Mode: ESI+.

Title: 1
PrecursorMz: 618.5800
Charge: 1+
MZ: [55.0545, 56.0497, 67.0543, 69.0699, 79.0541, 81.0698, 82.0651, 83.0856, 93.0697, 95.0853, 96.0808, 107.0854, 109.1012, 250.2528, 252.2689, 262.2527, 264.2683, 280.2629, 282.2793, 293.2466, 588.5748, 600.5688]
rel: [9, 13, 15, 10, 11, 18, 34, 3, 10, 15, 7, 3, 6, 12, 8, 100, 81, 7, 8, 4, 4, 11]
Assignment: [M+H]+ of Cer 40:3;O2, C40H75NO3 (rule-based lipid annotation). Eluted at 4.3 min.
Assigned peaks: 55.0545 = C4H7+; 56.0497 = C3H6N+; 67.0543 = C5H7+; 69.0699 = C5H9+; 79.0541 = C6H7+; 81.0698 = C6H9+; 82.0651 = C5H8N+; 93.0697 = C7H9+; 95.0853 = C7H11+; 96.0808 = C6H10N+; 109.1012 = C8H13+; 250.2528 = C17H32N+; 252.2689 = C17H34N+; 262.2527 = C18H32N+; 264.2683 = C18H34N+; 280.2629 = C18H34NO+; 282.2793 = C18H36NO+; 293.2466 = C19H33O2+; 600.5688 = C40H74NO2+

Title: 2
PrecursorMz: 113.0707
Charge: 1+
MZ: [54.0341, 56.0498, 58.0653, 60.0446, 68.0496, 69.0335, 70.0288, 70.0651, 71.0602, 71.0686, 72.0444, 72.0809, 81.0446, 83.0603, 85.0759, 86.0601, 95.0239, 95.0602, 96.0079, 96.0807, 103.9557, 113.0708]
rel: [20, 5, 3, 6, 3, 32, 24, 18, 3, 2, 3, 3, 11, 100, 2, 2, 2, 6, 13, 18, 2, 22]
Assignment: Composition C5H9N2O+; not identified further. Confidence 1.00. Eluted at 4.3 min.
Assigned peaks: 54.0341 = C3H4N+; 56.0498 = C3H6N+; 60.0446 = C2H6NO+; 69.0335 = C4H5O+; 70.0288 = C3H4NO+; 70.0651 = C4H8N+; 81.0446 = C4H5N2+; 83.0603 = C4H7N2+; 95.0602 = C5H7N2+; 113.0708 = C5H9N2O+ precursor

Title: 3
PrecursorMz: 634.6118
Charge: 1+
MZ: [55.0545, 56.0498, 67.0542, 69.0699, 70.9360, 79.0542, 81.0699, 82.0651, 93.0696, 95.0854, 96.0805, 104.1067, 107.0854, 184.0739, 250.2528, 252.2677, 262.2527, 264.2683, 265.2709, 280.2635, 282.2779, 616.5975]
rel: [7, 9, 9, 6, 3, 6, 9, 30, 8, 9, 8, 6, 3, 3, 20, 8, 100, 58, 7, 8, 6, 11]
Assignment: Lipid: Cer 41:2;O2 (C41H79NO3, [M+H]+). Only the total of carbons and double bonds is known. Eluted at 4.8 min.
Assigned peaks: 55.0545 = C4H7+; 56.0498 = C3H6N+; 67.0542 = C5H7+; 69.0699 = C5H9+; 79.0542 = C6H7+; 81.0699 = C6H9+; 82.0651 = C5H8N+; 93.0696 = C7H9+; 95.0854 = C7H11+; 96.0805 = C6H10N+; 250.2528 = C17H32N+; 252.2677 = C17H34N+; 262.2527 = C18H32N+; 264.2683 = C18H34N+; 280.2635 = C18H34NO+; 282.2779 = C18H36NO+

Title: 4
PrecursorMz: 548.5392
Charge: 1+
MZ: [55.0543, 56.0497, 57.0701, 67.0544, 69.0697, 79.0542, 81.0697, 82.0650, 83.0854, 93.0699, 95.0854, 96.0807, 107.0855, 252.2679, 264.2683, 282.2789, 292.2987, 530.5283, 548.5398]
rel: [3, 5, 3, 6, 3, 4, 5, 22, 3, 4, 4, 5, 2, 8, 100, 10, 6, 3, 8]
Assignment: ceramide; Cer 18:1;O2/18:0; C36H71NO3; [M+H-H2O]+. Eluted at 4.4 min.
Assigned peaks: 56.0497 = C3H6N+; 67.0544 = C5H7+; 79.0542 = C6H7+; 81.0697 = C6H9+; 82.0650 = C5H8N+; 96.0807 = C6H10N+; 252.2679 = C17H34N+; 264.2683 = C18H34N+; 282.2789 = C18H36NO+; 292.2987 = C20H38N+; 548.5398 = C36H70NO2+ precursor

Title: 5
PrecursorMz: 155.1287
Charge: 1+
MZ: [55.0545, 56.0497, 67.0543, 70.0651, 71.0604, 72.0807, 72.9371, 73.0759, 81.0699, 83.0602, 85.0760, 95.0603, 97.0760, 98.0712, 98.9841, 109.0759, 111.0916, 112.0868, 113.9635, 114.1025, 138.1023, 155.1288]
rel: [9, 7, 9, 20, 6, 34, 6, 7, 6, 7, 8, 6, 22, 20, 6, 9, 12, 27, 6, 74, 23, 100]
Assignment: Composition C7H15N4+; not identified further. Confidence 1.00. Eluted at 4.8 min.
Assigned peaks: 55.0545 = C4H7+; 56.0497 = C3H6N+; 67.0543 = C5H7+; 70.0651 = C4H8N+; 71.0604 = C3H7N2+; 72.0807 = C4H10N+; 73.0759 = C3H9N2+; 83.0602 = C4H7N2+; 85.0760 = C4H9N2+; 95.0603 = C5H7N2+; 97.0760 = C5H9N2+; 98.0712 = C4H8N3+; 109.0759 = C6H9N2+; 111.0916 = C6H11N2+; 112.0868 = C5H10N3+; 114.1025 = C5H12N3+; 138.1023 = C7H12N3+; 155.1288 = C7H15N4+ precursor

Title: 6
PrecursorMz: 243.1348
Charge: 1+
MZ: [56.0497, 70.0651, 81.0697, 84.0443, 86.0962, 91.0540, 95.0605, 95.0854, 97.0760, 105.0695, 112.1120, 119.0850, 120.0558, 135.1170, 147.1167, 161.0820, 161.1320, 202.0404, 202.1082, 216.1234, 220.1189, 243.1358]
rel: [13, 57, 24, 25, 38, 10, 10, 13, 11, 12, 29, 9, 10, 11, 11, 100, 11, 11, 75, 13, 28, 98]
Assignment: Composition C12H15N6+; not identified further. Another ion of the same compound would help confirm this. Confidence 0.95. Eluted at 4.8 min.
Assigned peaks: 56.0497 = C3H6N+; 70.0651 = C4H8N+; 81.0697 = C6H9+; 91.0540 = C7H7+; 95.0605 = C5H7N2+; 95.0854 = C7H11+; 97.0760 = C5H9N2+; 105.0695 = C8H9+; 120.0558 = C6H6N3+; 161.0820 = C8H9N4+; 202.1082 = C10H12N5+; 216.1234 = C11H14N5+; 243.1358 = C12H15N6+ precursor

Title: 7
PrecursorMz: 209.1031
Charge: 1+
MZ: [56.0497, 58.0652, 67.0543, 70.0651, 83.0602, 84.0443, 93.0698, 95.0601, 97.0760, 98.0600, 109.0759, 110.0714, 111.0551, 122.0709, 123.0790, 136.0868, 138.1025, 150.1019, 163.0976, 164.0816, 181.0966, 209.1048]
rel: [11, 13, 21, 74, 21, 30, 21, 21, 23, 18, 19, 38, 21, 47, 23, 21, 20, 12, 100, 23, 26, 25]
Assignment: Composition C9H13N4O2+; not identified further. Confidence 0.99. Eluted at 4.9 min.
Assigned peaks: 56.0497 = C3H6N+; 58.0652 = C3H8N+; 67.0543 = C5H7+; 70.0651 = C4H8N+; 83.0602 = C4H7N2+; 84.0443 = C4H6NO+; 93.0698 = C7H9+; 95.0601 = C5H7N2+; 97.0760 = C5H9N2+; 98.0600 = C5H8NO+; 109.0759 = C6H9N2+; 110.0714 = C5H8N3+; 111.0551 = C5H7N2O+; 122.0709 = C6H8N3+; 123.0790 = C6H9N3+•; 136.0868 = C7H10N3+; 138.1025 = C7H12N3+; 150.1019 = C8H12N3+; 163.0976 = C8H11N4+; 164.0816 = C8H10N3O+; 209.1048 = C9H13N4O2+ precursor
Chance of each structure for C9H14N4O3 [M+H-H2O]+: Carnosine, NCCC(=O)NC(Cc1cnc[nH]1)C(=O)O, p=0.22; something else, p=0.78

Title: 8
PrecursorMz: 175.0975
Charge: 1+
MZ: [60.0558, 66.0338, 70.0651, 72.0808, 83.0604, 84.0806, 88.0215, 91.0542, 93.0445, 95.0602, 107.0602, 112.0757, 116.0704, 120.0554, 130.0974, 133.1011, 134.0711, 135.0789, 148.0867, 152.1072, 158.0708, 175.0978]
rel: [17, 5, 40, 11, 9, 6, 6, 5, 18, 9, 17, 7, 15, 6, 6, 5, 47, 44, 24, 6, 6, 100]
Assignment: Composition C9H11N4+; not identified further. Confidence 0.99. Eluted at 4.8 min.
Assigned peaks: 66.0338 = C4H4N+; 70.0651 = C4H8N+; 83.0604 = C4H7N2+; 91.0542 = C7H7+; 93.0445 = C5H5N2+; 95.0602 = C5H7N2+; 107.0602 = C6H7N2+; 120.0554 = C6H6N3+; 134.0711 = C7H8N3+; 135.0789 = C7H9N3+•; 148.0867 = C8H10N3+; 158.0708 = C9H8N3+; 175.0978 = C9H11N4+ precursor

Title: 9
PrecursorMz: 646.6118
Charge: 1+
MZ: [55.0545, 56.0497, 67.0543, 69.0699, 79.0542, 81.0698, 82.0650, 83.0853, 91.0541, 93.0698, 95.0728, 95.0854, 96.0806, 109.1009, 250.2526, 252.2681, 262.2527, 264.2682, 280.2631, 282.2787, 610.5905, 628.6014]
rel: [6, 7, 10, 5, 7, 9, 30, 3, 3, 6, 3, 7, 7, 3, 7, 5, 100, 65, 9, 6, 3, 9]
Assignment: [M+H]+ of Cer 42:3;O2, C42H79NO3 (rule-based lipid annotation). Eluted at 4.6 min.
Assigned peaks: 55.0545 = C4H7+; 56.0497 = C3H6N+; 67.0543 = C5H7+; 69.0699 = C5H9+; 79.0542 = C6H7+; 81.0698 = C6H9+; 82.0650 = C5H8N+; 93.0698 = C7H9+; 95.0854 = C7H11+; 96.0806 = C6H10N+; 250.2526 = C17H32N+; 252.2681 = C17H34N+; 262.2527 = C18H32N+; 264.2682 = C18H34N+; 280.2631 = C18H34NO+; 282.2787 = C18H36NO+; 628.6014 = C42H78NO2+

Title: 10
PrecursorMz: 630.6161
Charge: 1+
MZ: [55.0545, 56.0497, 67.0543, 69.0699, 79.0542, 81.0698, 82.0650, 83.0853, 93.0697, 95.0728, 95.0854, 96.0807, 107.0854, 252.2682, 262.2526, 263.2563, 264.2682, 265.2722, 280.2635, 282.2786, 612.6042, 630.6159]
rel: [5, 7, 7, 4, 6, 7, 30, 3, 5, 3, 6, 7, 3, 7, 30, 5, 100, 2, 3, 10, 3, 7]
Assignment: [M+H-H2O]+ of Cer 18:1;O2/24:1, C42H81NO3 (rule-based lipid annotation). Eluted at 4.7 min.
Assigned peaks: 55.0545 = C4H7+; 56.0497 = C3H6N+; 67.0543 = C5H7+; 79.0542 = C6H7+; 81.0698 = C6H9+; 82.0650 = C5H8N+; 93.0697 = C7H9+; 95.0854 = C7H11+; 96.0807 = C6H10N+; 252.2682 = C17H34N+; 262.2526 = C18H32N+; 264.2682 = C18H34N+; 282.2786 = C18H36NO+; 630.6159 = C42H80NO2+ precursor

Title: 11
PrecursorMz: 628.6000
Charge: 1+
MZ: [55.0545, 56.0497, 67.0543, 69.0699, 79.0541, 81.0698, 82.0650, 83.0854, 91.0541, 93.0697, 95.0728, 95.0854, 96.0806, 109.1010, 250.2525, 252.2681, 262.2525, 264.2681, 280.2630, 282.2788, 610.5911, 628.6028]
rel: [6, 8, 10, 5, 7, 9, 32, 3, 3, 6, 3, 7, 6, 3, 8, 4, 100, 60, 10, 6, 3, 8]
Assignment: Fragments are those of a ceramide. Mass fits Cer 42:3;O2, C42H79NO3, as [M+H-H2O]+. Eluted at 4.6 min.
Assigned peaks: 55.0545 = C4H7+; 56.0497 = C3H6N+; 67.0543 = C5H7+; 69.0699 = C5H9+; 79.0541 = C6H7+; 81.0698 = C6H9+; 82.0650 = C5H8N+; 93.0697 = C7H9+; 95.0854 = C7H11+; 96.0806 = C6H10N+; 250.2525 = C17H32N+; 252.2681 = C17H34N+; 262.2525 = C18H32N+; 264.2681 = C18H34N+; 280.2630 = C18H34NO+; 282.2788 = C18H36NO+; 628.6028 = C42H78NO2+ precursor

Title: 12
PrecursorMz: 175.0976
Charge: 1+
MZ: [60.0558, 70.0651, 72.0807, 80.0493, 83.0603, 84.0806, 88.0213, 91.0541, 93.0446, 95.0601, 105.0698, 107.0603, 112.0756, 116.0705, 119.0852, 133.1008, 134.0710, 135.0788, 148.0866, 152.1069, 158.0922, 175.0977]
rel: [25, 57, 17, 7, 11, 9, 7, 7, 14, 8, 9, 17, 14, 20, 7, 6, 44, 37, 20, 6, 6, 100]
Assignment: Composition C9H11N4+; not identified further. Confidence 0.93. Eluted at 4.4 min.
Assigned peaks: 70.0651 = C4H8N+; 80.0493 = C5H6N+; 83.0603 = C4H7N2+; 91.0541 = C7H7+; 93.0446 = C5H5N2+; 95.0601 = C5H7N2+; 107.0603 = C6H7N2+; 134.0710 = C7H8N3+; 135.0788 = C7H9N3+•; 148.0866 = C8H10N3+; 175.0977 = C9H11N4+ precursor

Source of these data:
Species: Mus musculus
Mass spectrometer: Q Exactive
Stomach position: left
Material: stomach tissue
Health: uninfected
Time: 12 days
Method: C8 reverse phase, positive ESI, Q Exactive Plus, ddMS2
Title: Mice GIMap Stomach Positive
MassIVE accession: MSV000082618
